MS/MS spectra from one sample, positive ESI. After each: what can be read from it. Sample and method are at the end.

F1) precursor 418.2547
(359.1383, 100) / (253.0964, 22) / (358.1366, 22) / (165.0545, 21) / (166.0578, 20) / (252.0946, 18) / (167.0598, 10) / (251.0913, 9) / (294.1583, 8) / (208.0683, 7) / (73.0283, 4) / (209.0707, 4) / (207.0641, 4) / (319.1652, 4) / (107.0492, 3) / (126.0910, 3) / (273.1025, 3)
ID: No confident match or formula. RT 10.5 min.

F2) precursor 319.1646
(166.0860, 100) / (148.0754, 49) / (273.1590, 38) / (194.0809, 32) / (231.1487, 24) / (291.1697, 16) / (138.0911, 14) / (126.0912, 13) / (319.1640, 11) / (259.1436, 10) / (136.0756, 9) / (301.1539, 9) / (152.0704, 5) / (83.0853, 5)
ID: Ion formula C17H23N2O4+; adduct and structure open. Confidence 1.00. RT 10.5 min.
Peak formulas, by exact mass: 83.0853 = C6H11+; 126.0912 = C7H12NO+; 136.0756 = C8H10NO+; 138.0911 = C8H12NO+; 148.0754 = C9H10NO+; 152.0704 = C8H10NO2+; 166.0860 = C9H12NO2+; 194.0809 = C10H12NO3+; 231.1487 = C14H19N2O+ (C3H4O3 lost); 259.1436 = C15H19N2O2+ (C2H4O2 lost); 273.1590 = C16H21N2O2+ (CH2O2 lost); 291.1697 = C16H23N2O3+ (CO lost); 301.1539 = C17H21N2O3+ (H2O lost); 319.1640 = precursor

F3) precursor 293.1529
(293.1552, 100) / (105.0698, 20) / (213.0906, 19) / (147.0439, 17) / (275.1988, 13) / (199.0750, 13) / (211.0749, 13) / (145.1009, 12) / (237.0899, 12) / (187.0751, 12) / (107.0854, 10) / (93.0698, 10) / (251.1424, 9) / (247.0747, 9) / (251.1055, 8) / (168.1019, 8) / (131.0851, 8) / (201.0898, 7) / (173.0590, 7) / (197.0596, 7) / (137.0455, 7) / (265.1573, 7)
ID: No annotation. RT 10.7 min.

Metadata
Organism or sample type: Homo sapiens
Treatment: omnivore diet
Material: stool
Method: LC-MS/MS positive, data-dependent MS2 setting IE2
Extract: wet
Dataset: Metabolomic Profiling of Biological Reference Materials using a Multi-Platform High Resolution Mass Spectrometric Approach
